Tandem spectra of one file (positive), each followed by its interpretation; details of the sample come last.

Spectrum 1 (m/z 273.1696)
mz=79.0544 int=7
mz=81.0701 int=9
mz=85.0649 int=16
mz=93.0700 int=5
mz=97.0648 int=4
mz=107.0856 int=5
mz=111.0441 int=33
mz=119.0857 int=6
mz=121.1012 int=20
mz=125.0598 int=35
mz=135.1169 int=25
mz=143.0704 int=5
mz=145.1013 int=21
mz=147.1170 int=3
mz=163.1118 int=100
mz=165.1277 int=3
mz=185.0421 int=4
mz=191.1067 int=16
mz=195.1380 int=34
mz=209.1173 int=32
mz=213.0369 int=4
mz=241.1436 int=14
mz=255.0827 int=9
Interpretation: Ion C14H25O5+, likely [M+H]+ of C14H24O5; structure open. (p = 0.97). It comes off at 505 s.
Assigned peaks: 79.0544 C6H7+; 81.0701 C6H9+; 85.0649 C5H9O+; 93.0700 C7H9+; 107.0856 C8H11+; 111.0441 C6H7O2+; 119.0857 C9H11+; 121.1012 C9H13+; 125.0598 C7H9O2+; 135.1169 C10H15+; 143.0704 C7H11O3+; 145.1013 C11H13+; 163.1118 C11H15O+; 191.1067 C12H15O2+ (loss of C2H10O3); 195.1380 C12H19O2+ (loss of C2H6O3); 209.1173 C12H17O3+ (loss of C2H8O2); 241.1436 C13H21O4+ (loss of CH4O)

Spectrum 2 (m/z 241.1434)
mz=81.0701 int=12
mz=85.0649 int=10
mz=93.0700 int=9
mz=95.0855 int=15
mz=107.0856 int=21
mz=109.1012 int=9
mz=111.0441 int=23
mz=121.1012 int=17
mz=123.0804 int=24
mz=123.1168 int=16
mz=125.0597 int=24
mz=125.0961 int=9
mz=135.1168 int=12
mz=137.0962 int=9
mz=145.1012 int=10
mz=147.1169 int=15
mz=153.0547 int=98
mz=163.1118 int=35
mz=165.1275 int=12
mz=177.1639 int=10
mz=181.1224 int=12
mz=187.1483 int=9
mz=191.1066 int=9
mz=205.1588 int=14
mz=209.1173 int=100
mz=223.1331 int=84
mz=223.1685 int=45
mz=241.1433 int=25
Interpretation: Composition C13H21O4+; not identified further. (p = 1.00). It comes off at 506 s.
Assigned peaks: 81.0701 C6H9+; 85.0649 C5H9O+; 93.0700 C7H9+; 95.0855 C7H11+; 107.0856 C8H11+; 109.1012 C8H13+; 111.0441 C6H7O2+; 121.1012 C9H13+; 123.0804 C8H11O+; 123.1168 C9H15+; 125.0597 C7H9O2+; 125.0961 C8H13O+; 135.1168 C10H15+; 137.0962 C9H13O+; 145.1012 C11H13+ (loss of C2H8O4); 147.1169 C11H15+ (loss of C2H6O4); 153.0547 C8H9O3+ (loss of C5H12O); 163.1118 C11H15O+ (loss of C2H6O3); 165.1275 C11H17O+ (loss of C2H4O3); 181.1224 C11H17O2+ (loss of C2H4O2); 191.1066 C12H15O2+ (loss of CH6O2); 209.1173 C12H17O3+ (loss of CH4O); 223.1331 C13H19O3+ (loss of H2O); 241.1433 C13H21O4+ (precursor)

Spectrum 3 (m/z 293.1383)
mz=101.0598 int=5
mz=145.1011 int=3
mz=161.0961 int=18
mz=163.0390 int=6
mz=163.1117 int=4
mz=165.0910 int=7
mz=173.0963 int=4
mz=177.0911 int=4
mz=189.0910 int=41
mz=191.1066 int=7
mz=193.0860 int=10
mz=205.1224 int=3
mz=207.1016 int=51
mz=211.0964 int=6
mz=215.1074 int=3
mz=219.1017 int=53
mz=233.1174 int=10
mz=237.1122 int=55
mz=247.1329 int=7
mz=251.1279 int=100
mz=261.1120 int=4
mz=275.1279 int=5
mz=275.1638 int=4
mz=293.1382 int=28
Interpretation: Composition C16H21O5+; not identified further. (p = 1.00). It comes off at 506 s.
Assigned peaks: 101.0598 C5H9O2+; 161.0961 C11H13O+; 163.0390 C9H7O3+; 165.0910 C10H13O2+; 189.0910 C12H13O2+; 191.1066 C12H15O2+; 193.0860 C11H13O3+; 207.1016 C12H15O3+ (loss of C4H6O2); 211.0964 C11H15O4+ (loss of C5H6O); 219.1017 C13H15O3+ (loss of C3H6O2); 233.1174 C14H17O3+ (loss of C2H4O2); 237.1122 C13H17O4+ (loss of C3H4O); 247.1329 C15H19O3+ (loss of CH2O2); 251.1279 C14H19O4+ (loss of C2H2O); 275.1279 C16H19O4+ (loss of H2O); 293.1382 C16H21O5+ (precursor)

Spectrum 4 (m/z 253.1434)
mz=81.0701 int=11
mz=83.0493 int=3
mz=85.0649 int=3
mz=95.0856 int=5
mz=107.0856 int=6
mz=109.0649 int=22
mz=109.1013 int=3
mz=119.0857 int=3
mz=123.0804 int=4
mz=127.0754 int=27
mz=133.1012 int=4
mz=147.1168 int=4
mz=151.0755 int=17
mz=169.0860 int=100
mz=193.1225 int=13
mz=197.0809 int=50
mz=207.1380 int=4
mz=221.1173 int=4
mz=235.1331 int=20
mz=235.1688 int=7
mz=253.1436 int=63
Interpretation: Ion C14H21O4+, likely [M+H]+ of C14H20O4; structure open. (p = 0.76). It comes off at 506 s.
Assigned peaks: 81.0701 C6H9+; 95.0856 C7H11+; 107.0856 C8H11+; 109.0649 C7H9O+; 127.0754 C7H11O2+; 151.0755 C9H11O2+; 169.0860 C9H13O3+ (loss of C5H8O); 193.1225 C12H17O2+ (loss of C2H4O2); 197.0809 C10H13O4+ (loss of C4H8); 221.1173 C13H17O3+ (loss of CH4O); 235.1331 C14H19O3+ (loss of H2O); 253.1436 C14H21O4+ (precursor)

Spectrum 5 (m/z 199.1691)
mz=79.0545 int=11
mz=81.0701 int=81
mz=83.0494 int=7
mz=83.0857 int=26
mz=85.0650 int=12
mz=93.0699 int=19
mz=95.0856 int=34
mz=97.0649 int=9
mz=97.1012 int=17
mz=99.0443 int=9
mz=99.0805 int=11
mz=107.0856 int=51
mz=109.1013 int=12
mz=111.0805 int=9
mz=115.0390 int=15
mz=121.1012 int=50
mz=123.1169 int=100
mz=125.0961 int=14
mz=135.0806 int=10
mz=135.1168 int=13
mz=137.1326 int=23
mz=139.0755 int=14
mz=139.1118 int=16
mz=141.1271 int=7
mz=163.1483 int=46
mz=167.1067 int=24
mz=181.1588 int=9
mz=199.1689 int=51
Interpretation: Ion C12H23O2+, likely [M+H]+ of C12H22O2; structure open. (p = 0.81). It comes off at 507 s.
Assigned peaks: 79.0545 C6H7+; 81.0701 C6H9+; 83.0494 C5H7O+; 83.0857 C6H11+; 85.0650 C5H9O+; 93.0699 C7H9+; 95.0856 C7H11+; 97.0649 C6H9O+; 97.1012 C7H13+; 99.0443 C5H7O2+; 99.0805 C6H11O+; 107.0856 C8H11+ (loss of C4H12O2); 109.1013 C8H13+ (loss of C4H10O2); 111.0805 C7H11O+ (loss of C5H12O); 121.1012 C9H13+ (loss of C3H10O2); 123.1169 C9H15+ (loss of C3H8O2); 125.0961 C8H13O+ (loss of C4H10O); 135.1168 C10H15+ (loss of C2H8O2); 137.1326 C10H17+ (loss of C2H6O2); 139.1118 C9H15O+ (loss of C3H8O); 141.1271 C9H17O+ (loss of C3H6O); 163.1483 C12H19+ (loss of 2 H2O); 181.1588 C12H21O+ (loss of H2O); 199.1689 C12H23O2+ (precursor)

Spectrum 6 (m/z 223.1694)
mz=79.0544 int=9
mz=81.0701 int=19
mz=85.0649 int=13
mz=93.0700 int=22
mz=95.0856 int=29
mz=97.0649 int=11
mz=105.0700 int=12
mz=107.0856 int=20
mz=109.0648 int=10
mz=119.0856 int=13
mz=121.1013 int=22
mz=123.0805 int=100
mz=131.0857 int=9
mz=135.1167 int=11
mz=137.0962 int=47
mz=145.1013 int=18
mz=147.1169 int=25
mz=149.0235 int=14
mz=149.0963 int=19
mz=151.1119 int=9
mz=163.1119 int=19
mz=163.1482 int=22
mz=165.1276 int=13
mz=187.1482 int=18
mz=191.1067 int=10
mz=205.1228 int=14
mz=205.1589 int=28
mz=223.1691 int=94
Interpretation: Composition C14H23O2+; not identified further. (p = 1.00). It comes off at 508 s.
Assigned peaks: 79.0544 C6H7+; 81.0701 C6H9+; 85.0649 C5H9O+; 93.0700 C7H9+; 95.0856 C7H11+; 97.0649 C6H9O+; 105.0700 C8H9+; 107.0856 C8H11+; 109.0648 C7H9O+; 119.0856 C9H11+; 121.1013 C9H13+; 123.0805 C8H11O+; 135.1167 C10H15+ (loss of C4H8O2); 137.0962 C9H13O+ (loss of C5H10O); 145.1013 C11H13+ (loss of C3H10O2); 147.1169 C11H15+ (loss of C3H8O2); 149.0963 C10H13O+ (loss of C4H10O); 151.1119 C10H15O+ (loss of C4H8O); 163.1119 C11H15O+ (loss of C3H8O); 163.1482 C12H19+ (loss of C2H4O2); 165.1276 C11H17O+ (loss of C3H6O); 187.1482 C14H19+ (loss of 2 H2O); 205.1589 C14H21O+ (loss of H2O); 223.1691 C14H23O2+ (precursor)

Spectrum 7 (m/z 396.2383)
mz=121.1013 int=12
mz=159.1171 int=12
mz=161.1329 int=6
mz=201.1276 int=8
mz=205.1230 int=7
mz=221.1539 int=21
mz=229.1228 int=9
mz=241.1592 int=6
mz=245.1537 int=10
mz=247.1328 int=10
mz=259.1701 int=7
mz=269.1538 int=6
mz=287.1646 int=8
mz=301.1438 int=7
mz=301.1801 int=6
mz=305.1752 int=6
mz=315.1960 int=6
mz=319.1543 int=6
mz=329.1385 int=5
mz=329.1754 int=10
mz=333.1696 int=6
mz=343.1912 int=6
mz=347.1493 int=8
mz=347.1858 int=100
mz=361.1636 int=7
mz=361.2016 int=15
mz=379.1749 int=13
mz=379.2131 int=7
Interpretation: Ion C21H34NO6+, likely [M+NH4]+ of C21H30O6; structure open. (p = 0.98). It comes off at 510 s.
Assigned peaks: 121.1013 C9H13+; 159.1171 C12H15+; 161.1329 C12H17+; 201.1276 C14H17O+; 205.1230 C13H17O2+; 221.1539 C14H21O2+; 245.1537 C16H21O2+; 247.1328 C15H19O3+; 259.1701 C17H23O2+; 269.1538 C18H21O2+; 287.1646 C18H23O3+; 301.1438 C18H21O4+ (loss of C3H13NO2); 301.1801 C19H25O3+ (loss of C2H9NO3); 305.1752 C18H25O4+ (loss of C3H9NO2); 315.1960 C20H27O3+ (loss of CH7NO3); 319.1543 C18H23O5+ (loss of C3H11NO); 329.1754 C20H25O4+ (loss of CH9NO2); 333.1696 C19H25O5+ (loss of C2H9NO); 343.1912 C21H27O4+ (loss of 2 H2O + NH3); 347.1858 C20H27O5+ (loss of CH7NO); 361.2016 C21H29O5+ (loss of H2O + NH3)

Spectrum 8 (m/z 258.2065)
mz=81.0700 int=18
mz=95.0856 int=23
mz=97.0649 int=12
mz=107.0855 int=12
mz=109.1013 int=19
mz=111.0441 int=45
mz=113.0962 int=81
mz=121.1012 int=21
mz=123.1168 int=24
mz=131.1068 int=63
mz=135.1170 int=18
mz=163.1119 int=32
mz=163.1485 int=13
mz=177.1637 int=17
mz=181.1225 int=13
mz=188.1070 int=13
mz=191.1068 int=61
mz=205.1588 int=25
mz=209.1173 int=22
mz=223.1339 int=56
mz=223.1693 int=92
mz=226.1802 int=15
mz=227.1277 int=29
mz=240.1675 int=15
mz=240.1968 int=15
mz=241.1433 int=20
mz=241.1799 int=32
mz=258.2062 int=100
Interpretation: Ion C14H28NO3+, likely [M+NH4]+ of C14H24O3; structure open. (p = 0.81). It comes off at 513 s.
Assigned peaks: 81.0700 C6H9+; 95.0856 C7H11+; 97.0649 C6H9O+; 107.0855 C8H11+; 109.1013 C8H13+; 111.0441 C6H7O2+; 113.0962 C7H13O+; 121.1012 C9H13+; 123.1168 C9H15+; 131.1068 C7H15O2+; 135.1170 C10H15+; 163.1119 C11H15O+ (loss of C3H13NO2); 163.1485 C12H19+ (loss of C2H9NO3); 177.1637 C13H21+ (loss of CH7NO3); 181.1225 C11H17O2+ (loss of C3H11NO); 205.1588 C14H21O+ (loss of 2 H2O + NH3); 223.1693 C14H23O2+ (loss of H2O + NH3); 226.1802 C13H24NO2+ (loss of CH4O); 240.1968 C14H26NO2+ (loss of H2O); 241.1799 C14H25O3+ (loss of NH3); 258.2062 C14H28NO3+ (precursor)

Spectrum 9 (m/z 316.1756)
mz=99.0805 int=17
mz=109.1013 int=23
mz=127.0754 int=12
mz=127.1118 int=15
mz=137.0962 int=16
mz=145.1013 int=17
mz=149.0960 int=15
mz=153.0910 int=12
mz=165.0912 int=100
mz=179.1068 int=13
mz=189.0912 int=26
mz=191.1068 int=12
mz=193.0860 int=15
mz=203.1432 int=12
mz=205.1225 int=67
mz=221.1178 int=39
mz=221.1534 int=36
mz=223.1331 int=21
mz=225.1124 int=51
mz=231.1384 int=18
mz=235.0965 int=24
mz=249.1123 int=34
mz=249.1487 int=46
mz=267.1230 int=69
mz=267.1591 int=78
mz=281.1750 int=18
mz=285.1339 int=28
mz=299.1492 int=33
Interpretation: Composition C15H26NO6+; not identified further. (p = 1.00). It comes off at 514 s.
Assigned peaks: 99.0805 C6H11O+; 109.1013 C8H13+; 127.0754 C7H11O2+; 127.1118 C8H15O+; 137.0962 C9H13O+; 145.1013 C11H13+; 149.0960 C10H13O+; 153.0910 C9H13O2+; 165.0912 C10H13O2+; 179.1068 C11H15O2+; 189.0912 C12H13O2+; 191.1068 C12H15O2+; 203.1432 C14H19O+; 205.1225 C13H17O2+; 221.1178 C13H17O3+ (loss of C2H9NO3); 221.1534 C14H21O2+ (loss of CH5NO4); 223.1331 C13H19O3+ (loss of C2H7NO3); 225.1124 C12H17O4+ (loss of C3H9NO2); 235.0965 C13H15O4+ (loss of C2H11NO2); 249.1123 C14H17O4+ (loss of CH9NO2); 267.1230 C14H19O5+ (loss of CH7NO); 285.1339 C14H21O6+ (loss of CH5N); 299.1492 C15H23O6+ (loss of NH3)

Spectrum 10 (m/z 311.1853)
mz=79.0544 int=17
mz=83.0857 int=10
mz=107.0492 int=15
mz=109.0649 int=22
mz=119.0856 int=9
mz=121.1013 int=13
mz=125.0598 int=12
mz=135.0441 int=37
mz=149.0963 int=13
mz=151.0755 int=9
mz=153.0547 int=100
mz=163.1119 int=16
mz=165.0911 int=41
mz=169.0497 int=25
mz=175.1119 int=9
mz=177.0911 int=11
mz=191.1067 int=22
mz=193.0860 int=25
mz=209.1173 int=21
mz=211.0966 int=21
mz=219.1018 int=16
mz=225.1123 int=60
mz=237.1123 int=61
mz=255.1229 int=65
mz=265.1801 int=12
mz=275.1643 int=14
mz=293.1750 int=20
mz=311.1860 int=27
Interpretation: Composition C17H27O5+; not identified further. (p = 0.99). It comes off at 514 s.
Assigned peaks: 79.0544 C6H7+; 83.0857 C6H11+; 107.0492 C7H7O+; 109.0649 C7H9O+; 119.0856 C9H11+; 121.1013 C9H13+; 125.0598 C7H9O2+; 135.0441 C8H7O2+; 149.0963 C10H13O+; 151.0755 C9H11O2+; 153.0547 C8H9O3+; 163.1119 C11H15O+; 165.0911 C10H13O2+; 169.0497 C8H9O4+; 175.1119 C12H15O+; 177.0911 C11H13O2+; 191.1067 C12H15O2+; 193.0860 C11H13O3+; 209.1173 C12H17O3+; 211.0966 C11H15O4+; 225.1123 C12H17O4+ (loss of C5H10O); 237.1123 C13H17O4+ (loss of C4H10O); 255.1229 C13H19O5+ (loss of C4H8); 265.1801 C16H25O3+ (loss of CH2O2); 275.1643 C17H23O3+ (loss of 2 H2O); 293.1750 C17H25O4+ (loss of H2O); 311.1860 C17H27O5+ (precursor)

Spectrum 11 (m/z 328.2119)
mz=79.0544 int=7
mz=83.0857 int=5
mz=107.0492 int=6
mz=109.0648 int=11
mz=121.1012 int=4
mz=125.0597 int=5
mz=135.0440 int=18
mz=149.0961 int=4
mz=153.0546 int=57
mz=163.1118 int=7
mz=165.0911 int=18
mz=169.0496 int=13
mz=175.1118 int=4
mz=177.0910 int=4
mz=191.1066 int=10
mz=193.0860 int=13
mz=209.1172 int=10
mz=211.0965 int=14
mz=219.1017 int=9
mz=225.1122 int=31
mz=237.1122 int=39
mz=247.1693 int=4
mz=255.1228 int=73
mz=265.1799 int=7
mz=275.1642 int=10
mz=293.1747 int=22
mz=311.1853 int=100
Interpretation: Ion C17H30NO5+, likely [M+NH4]+ of C17H26O5; structure open. (p = 0.96). It comes off at 515 s.
Assigned peaks: 79.0544 C6H7+; 83.0857 C6H11+; 107.0492 C7H7O+; 109.0648 C7H9O+; 121.1012 C9H13+; 125.0597 C7H9O2+; 135.0440 C8H7O2+; 149.0961 C10H13O+; 153.0546 C8H9O3+; 163.1118 C11H15O+; 165.0911 C10H13O2+; 169.0496 C8H9O4+; 175.1118 C12H15O+; 177.0910 C11H13O2+; 209.1172 C12H17O3+; 211.0965 C11H15O4+; 225.1122 C12H17O4+; 247.1693 C16H23O2+ (loss of CH7NO3); 255.1228 C13H19O5+ (loss of C4H11N); 265.1799 C16H25O3+ (loss of CH5NO2); 275.1642 C17H23O3+ (loss of 2 H2O + NH3); 293.1747 C17H25O4+ (loss of H2O + NH3); 311.1853 C17H27O5+ (loss of NH3)

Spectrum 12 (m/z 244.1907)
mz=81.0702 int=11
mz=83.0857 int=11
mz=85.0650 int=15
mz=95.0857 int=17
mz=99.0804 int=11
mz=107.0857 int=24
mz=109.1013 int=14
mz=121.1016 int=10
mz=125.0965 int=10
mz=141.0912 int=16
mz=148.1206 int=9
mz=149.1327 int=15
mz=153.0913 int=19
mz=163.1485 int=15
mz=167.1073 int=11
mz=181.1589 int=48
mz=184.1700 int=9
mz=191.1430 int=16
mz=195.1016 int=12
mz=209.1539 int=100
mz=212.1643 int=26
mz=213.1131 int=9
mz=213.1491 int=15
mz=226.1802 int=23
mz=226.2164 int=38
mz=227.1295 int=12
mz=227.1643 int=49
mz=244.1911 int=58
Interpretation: Composition C13H26NO3+; not identified further. (p = 1.00). It comes off at 515 s.
Assigned peaks: 81.0702 C6H9+; 83.0857 C6H11+; 85.0650 C5H9O+; 95.0857 C7H11+; 99.0804 C6H11O+; 107.0857 C8H11+; 109.1013 C8H13+; 121.1016 C9H13+; 125.0965 C8H13O+; 141.0912 C8H13O2+; 149.1327 C11H17+ (loss of C2H9NO3); 163.1485 C12H19+ (loss of CH7NO3); 167.1073 C10H15O2+ (loss of C3H11NO); 181.1589 C12H21O+ (loss of CH5NO2); 184.1700 C11H22NO+ (loss of C2H4O2); 191.1430 C13H19O+ (loss of 2 H2O + NH3); 209.1539 C13H21O2+ (loss of H2O + NH3); 212.1643 C12H22NO2+ (loss of CH4O); 213.1491 C12H21O3+ (loss of CH5N); 226.1802 C13H24NO2+ (loss of H2O); 227.1643 C13H23O3+ (loss of NH3); 244.1911 C13H26NO3+ (precursor)

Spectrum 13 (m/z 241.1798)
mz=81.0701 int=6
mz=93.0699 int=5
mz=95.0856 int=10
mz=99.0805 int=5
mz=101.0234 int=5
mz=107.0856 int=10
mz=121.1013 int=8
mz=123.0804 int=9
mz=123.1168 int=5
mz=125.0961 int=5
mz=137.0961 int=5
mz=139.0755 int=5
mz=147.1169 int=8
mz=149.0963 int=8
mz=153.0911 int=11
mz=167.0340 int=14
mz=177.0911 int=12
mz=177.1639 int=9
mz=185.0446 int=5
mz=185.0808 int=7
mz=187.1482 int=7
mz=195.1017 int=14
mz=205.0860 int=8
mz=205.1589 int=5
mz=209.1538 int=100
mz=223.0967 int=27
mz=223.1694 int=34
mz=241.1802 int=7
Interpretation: Composition C14H25O3+; not identified further. (p = 1.00). It comes off at 516 s.
Assigned peaks: 81.0701 C6H9+; 93.0699 C7H9+; 95.0856 C7H11+; 99.0805 C6H11O+; 101.0234 C4H5O3+; 107.0856 C8H11+; 121.1013 C9H13+; 123.0804 C8H11O+; 123.1168 C9H15+; 125.0961 C8H13O+; 137.0961 C9H13O+; 139.0755 C8H11O2+; 147.1169 C11H15+ (loss of C3H10O3); 153.0911 C9H13O2+ (loss of C5H12O); 177.1639 C13H21+ (loss of CH2O2 + H2O); 187.1482 C14H19+ (loss of 3 H2O); 205.1589 C14H21O+ (loss of 2 H2O); 209.1538 C13H21O2+ (loss of CH4O); 223.1694 C14H23O2+ (loss of H2O); 241.1802 C14H25O3+ (precursor)

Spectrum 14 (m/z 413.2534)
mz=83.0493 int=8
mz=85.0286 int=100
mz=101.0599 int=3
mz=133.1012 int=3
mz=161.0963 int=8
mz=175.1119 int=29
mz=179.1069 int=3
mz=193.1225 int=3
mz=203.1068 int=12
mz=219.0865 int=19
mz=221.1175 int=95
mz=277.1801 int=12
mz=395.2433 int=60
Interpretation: Best ion formula, uncertain: C22H37O7+. (p = 0.80). It comes off at 517 s.
Assigned peaks: 83.0493 C5H7O+; 85.0286 C4H5O2+; 161.0963 C11H13O+; 175.1119 C12H15O+; 203.1068 C13H15O2+; 219.0865 C9H15O6+; 221.1175 C13H17O3+; 277.1801 C17H25O3+; 395.2433 C22H35O6+ (loss of H2O)

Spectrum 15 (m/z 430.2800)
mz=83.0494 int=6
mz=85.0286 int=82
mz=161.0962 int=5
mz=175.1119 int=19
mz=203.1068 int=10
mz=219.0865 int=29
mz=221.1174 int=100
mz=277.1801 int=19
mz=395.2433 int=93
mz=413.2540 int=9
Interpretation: Composition C22H40NO7+; not identified further. (p = 0.91). It comes off at 517 s.
Assigned peaks: 83.0494 C5H7O+; 85.0286 C4H5O2+; 161.0962 C11H13O+; 175.1119 C12H15O+; 203.1068 C13H15O2+; 219.0865 C9H15O6+; 221.1174 C13H17O3+; 395.2433 C22H35O6+ (loss of H2O + NH3); 413.2540 C22H37O7+ (loss of NH3)

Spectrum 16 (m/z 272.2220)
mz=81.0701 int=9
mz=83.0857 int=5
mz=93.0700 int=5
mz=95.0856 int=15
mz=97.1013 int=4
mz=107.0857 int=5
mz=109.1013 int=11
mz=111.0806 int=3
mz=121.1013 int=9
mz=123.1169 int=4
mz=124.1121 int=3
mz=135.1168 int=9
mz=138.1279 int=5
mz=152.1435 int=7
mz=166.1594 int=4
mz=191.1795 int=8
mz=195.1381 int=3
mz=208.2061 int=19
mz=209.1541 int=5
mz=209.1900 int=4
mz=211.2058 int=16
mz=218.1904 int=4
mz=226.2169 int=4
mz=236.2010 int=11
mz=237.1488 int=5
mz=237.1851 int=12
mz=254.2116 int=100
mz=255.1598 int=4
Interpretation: Ion C15H30NO3+, likely [M+H]+ of C15H29NO3; structure open. (p = 0.97). It comes off at 518 s.
Assigned peaks: 81.0701 C6H9+; 83.0857 C6H11+; 93.0700 C7H9+; 95.0856 C7H11+; 97.1013 C7H13+; 107.0857 C8H11+; 109.1013 C8H13+; 121.1013 C9H13+; 135.1168 C10H15+; 138.1279 C9H16N+; 152.1435 C10H18N+; 191.1795 C14H23+ (loss of CH7NO3); 208.2061 C14H26N+ (loss of CH2O2 + H2O); 209.1541 C13H21O2+ (loss of C2H9NO); 209.1900 C14H25O+ (loss of CH5NO2); 211.2058 C14H27O+ (loss of CH3NO2); 218.1904 C15H24N+ (loss of 3 H2O); 236.2010 C15H26NO+ (loss of 2 H2O); 237.1851 C15H25O2+ (loss of H2O + NH3); 254.2116 C15H28NO2+ (loss of H2O)
Structure candidates for C15H29NO3 [M+H]+, most likely first: 15-amino-15-oxopentadecanoic acid, NC(=O)CCCCCCCCCCCCCC(=O)O (in silico), p=16%; other, p=84%

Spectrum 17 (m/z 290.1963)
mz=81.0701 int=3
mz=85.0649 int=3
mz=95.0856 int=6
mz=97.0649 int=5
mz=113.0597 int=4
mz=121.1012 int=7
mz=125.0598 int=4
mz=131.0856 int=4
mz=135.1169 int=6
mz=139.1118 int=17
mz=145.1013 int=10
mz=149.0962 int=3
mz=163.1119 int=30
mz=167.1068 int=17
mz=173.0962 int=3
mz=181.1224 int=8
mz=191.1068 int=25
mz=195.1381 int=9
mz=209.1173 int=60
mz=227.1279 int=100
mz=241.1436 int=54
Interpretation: Composition C14H28NO5+; not identified further. (p = 1.00). It comes off at 519 s.
Assigned peaks: 95.0856 C7H11+; 97.0649 C6H9O+; 121.1012 C9H13+; 131.0856 C10H11+; 135.1169 C10H15+; 139.1118 C9H15O+; 145.1013 C11H13+; 163.1119 C11H15O+; 181.1224 C11H17O2+; 191.1068 C12H15O2+ (loss of C2H13NO3); 195.1381 C12H19O2+ (loss of C2H9NO3); 209.1173 C12H17O3+ (loss of C2H11NO2); 227.1279 C12H19O4+ (loss of C2H9NO); 241.1436 C13H21O4+ (loss of CH7NO)

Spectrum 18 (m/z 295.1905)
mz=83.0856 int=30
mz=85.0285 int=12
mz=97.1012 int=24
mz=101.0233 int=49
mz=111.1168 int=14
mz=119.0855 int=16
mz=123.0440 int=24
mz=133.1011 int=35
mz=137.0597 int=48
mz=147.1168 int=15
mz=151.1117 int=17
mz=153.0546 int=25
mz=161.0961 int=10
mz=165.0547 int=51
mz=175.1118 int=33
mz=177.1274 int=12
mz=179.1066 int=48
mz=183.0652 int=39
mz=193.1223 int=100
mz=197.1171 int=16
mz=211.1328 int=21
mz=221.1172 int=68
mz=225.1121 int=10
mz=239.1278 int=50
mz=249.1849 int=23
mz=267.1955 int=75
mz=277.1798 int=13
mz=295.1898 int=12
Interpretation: Composition C17H27O4+; not identified further. (p = 0.99). It comes off at 521 s.
Assigned peaks: 83.0856 C6H11+; 85.0285 C4H5O2+; 97.1012 C7H13+; 101.0233 C4H5O3+; 111.1168 C8H15+; 119.0855 C9H11+; 123.0440 C7H7O2+; 133.1011 C10H13+; 137.0597 C8H9O2+; 147.1168 C11H15+; 151.1117 C10H15O+; 153.0546 C8H9O3+; 161.0961 C11H13O+; 165.0547 C9H9O3+; 175.1118 C12H15O+; 177.1274 C12H17O+; 179.1066 C11H15O2+; 183.0652 C9H11O4+; 193.1223 C12H17O2+; 197.1171 C11H17O3+ (loss of C6H10O); 211.1328 C12H19O3+ (loss of C5H8O); 221.1172 C13H17O3+ (loss of C4H10O); 225.1121 C12H17O4+ (loss of C5H10); 239.1278 C13H19O4+ (loss of C4H8); 249.1849 C16H25O2+ (loss of CH2O2); 267.1955 C16H27O3+ (loss of CO); 277.1798 C17H25O3+ (loss of H2O); 295.1898 C17H27O4+ (precursor)

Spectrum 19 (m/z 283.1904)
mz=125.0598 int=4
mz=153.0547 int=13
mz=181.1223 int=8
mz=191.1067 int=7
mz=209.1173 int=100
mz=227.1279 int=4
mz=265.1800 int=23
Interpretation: Ion C16H27O4+, likely [M+H]+ of C16H26O4; structure open. (p = 0.94). It comes off at 524 s.
Assigned peaks: 153.0547 C8H9O3+; 181.1223 C11H17O2+; 209.1173 C12H17O3+ (loss of C4H10O); 265.1800 C16H25O3+ (loss of H2O)

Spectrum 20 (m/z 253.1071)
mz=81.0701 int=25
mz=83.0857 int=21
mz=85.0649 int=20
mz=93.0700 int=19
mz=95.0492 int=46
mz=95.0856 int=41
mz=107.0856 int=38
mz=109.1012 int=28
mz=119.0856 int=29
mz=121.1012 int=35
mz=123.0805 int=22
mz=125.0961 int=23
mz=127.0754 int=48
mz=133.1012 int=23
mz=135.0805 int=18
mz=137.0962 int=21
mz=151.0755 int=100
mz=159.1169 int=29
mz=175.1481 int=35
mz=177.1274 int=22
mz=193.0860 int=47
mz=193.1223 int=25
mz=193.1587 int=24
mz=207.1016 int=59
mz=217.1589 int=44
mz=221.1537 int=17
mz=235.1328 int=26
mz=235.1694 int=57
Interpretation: Ion C13H17O5+, likely [M+H]+ of C13H16O5; structure open. (p = 0.93). It comes off at 526 s.
Assigned peaks: 81.0701 C6H9+; 83.0857 C6H11+; 85.0649 C5H9O+; 93.0700 C7H9+; 95.0492 C6H7O+; 95.0856 C7H11+; 107.0856 C8H11+; 109.1012 C8H13+; 119.0856 C9H11+; 121.1012 C9H13+; 123.0805 C8H11O+; 125.0961 C8H13O+; 127.0754 C7H11O2+; 133.1012 C10H13+; 135.0805 C9H11O+; 137.0962 C9H13O+; 151.0755 C9H11O2+; 193.0860 C11H13O3+ (loss of C2H4O2); 207.1016 C12H15O3+ (loss of CH2O2)

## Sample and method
Source given for the study: Ocean Environmental Samples
Instrument: Q Exactive
This injection: method: Q Exactive LC-MS
Data set: 220420 PlumesBlooms EnvMetabOrbi
Tags: Ocean
Repository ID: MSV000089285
